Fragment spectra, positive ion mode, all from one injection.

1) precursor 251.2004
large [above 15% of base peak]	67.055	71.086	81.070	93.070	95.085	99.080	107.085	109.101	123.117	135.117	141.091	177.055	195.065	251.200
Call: The ion is C16H27O2+. tR 6.1 min.
Assigned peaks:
- 67.055 C5H7+
- 71.086 C5H11+
- 81.070 C6H9+
- 93.070 C7H9+
- 95.085 C7H11+
- 99.080 C6H11O+
- 107.085 C8H11+
- 109.101 C8H13+
- 123.117 C9H15+
- 135.117 C10H15+
- 141.091 C8H13O2+
- 251.200 C16H27O2+ (precursor)

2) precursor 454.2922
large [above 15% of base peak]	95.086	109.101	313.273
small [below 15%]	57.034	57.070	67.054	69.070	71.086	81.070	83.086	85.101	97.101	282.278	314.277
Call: Level 3: LPE 16:0 | C21H44NO7P | [M+H]+. The spectrum gives chain length, not branching or attachment site. tR 6.1 min.
Assigned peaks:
- 57.034 C3H5O+
- 57.070 C4H9+
- 67.054 C5H7+
- 69.070 C5H9+
- 71.086 C5H11+
- 81.070 C6H9+
- 83.086 C6H11+
- 85.101 C6H13+
- 95.086 C7H11+
- 97.101 C7H13+
- 109.101 C8H13+
- 282.278 C18H36NO+
- 313.273 C19H37O3+

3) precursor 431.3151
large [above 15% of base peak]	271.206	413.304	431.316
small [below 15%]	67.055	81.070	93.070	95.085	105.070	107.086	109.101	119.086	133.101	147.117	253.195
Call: Ion C27H43O4+, likely [M+H]+ of C27H42O4; structure open. tR 6.2 min.
Assigned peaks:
- 67.055 C5H7+
- 81.070 C6H9+
- 93.070 C7H9+
- 95.085 C7H11+
- 105.070 C8H9+
- 107.086 C8H11+
- 109.101 C8H13+
- 119.086 C9H11+
- 133.101 C10H13+
- 147.117 C11H15+
- 253.195 C19H25+
- 271.206 C19H27O+
- 413.304 C27H41O3+
- 431.316 C27H43O4+ (precursor)

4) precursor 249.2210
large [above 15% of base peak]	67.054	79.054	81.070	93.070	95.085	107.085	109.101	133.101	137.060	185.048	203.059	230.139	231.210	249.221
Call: The ion is C17H29O+. tR 6.2 min.
Assigned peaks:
- 67.054 C5H7+
- 79.054 C6H7+
- 81.070 C6H9+
- 93.070 C7H9+
- 95.085 C7H11+
- 107.085 C8H11+
- 109.101 C8H13+
- 133.101 C10H13+
- 231.210 C17H27+
- 249.221 C17H29O+ (precursor)

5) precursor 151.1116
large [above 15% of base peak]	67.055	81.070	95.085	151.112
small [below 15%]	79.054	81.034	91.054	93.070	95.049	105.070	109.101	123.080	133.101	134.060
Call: The ion is C10H15O+. tR 6.2 min.
Assigned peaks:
- 67.055 C5H7+
- 79.054 C6H7+
- 81.034 C5H5O+
- 81.070 C6H9+
- 91.054 C7H7+
- 93.070 C7H9+
- 95.049 C6H7O+
- 95.085 C7H11+
- 105.070 C8H9+
- 109.101 C8H13+
- 123.080 C8H11O+
- 133.101 C10H13+
- 151.112 C10H15O+ (precursor)

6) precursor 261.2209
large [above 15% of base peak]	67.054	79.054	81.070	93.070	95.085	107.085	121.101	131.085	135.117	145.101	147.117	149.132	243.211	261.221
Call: The ion is C18H29O+. Class: Fatty Acyls. tR 6.2 min.
Assigned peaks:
- 67.054 C5H7+
- 79.054 C6H7+
- 81.070 C6H9+
- 93.070 C7H9+
- 95.085 C7H11+
- 107.085 C8H11+
- 121.101 C9H13+
- 131.085 C10H11+
- 135.117 C10H15+
- 145.101 C11H13+
- 147.117 C11H15+
- 149.132 C11H17+
- 243.211 C18H27+
- 261.221 C18H29O+ (precursor)

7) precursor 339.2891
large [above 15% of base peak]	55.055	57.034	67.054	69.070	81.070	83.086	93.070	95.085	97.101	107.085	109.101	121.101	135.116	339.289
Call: The ion is C21H39O3+. Class: Glycerolipids. tR 6.2 min.
Assigned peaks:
- 55.055 C4H7+
- 57.034 C3H5O+
- 67.054 C5H7+
- 69.070 C5H9+
- 81.070 C6H9+
- 83.086 C6H11+
- 93.070 C7H9+
- 95.085 C7H11+
- 97.101 C7H13+
- 107.085 C8H11+
- 109.101 C8H13+
- 121.101 C9H13+
- 135.116 C10H15+
- 339.289 C21H39O3+ (precursor)

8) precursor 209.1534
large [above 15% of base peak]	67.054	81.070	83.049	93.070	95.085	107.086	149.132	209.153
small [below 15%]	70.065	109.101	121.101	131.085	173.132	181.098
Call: Level 4: C13H21O2+. tR 6.3 min.
Assigned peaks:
- 67.054 C5H7+
- 81.070 C6H9+
- 83.049 C5H7O+
- 93.070 C7H9+
- 95.085 C7H11+
- 107.086 C8H11+
- 109.101 C8H13+
- 121.101 C9H13+
- 131.085 C10H11+
- 149.132 C11H17+
- 173.132 C13H17+
- 209.153 C13H21O2+ (precursor)

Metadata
Source given for the study: C57BL/6N
Mass spectrometer: Q Exactive
Study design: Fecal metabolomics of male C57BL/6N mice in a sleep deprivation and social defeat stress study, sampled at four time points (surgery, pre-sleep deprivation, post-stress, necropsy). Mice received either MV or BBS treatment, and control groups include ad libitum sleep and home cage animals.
Time: necropsy
Extract: methanol-water (1:1)
Latitude and longitude as deposited: 42.06 N, 87.67 W
Method: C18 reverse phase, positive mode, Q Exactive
Material: control food
Dataset: ONR Primary - Stool
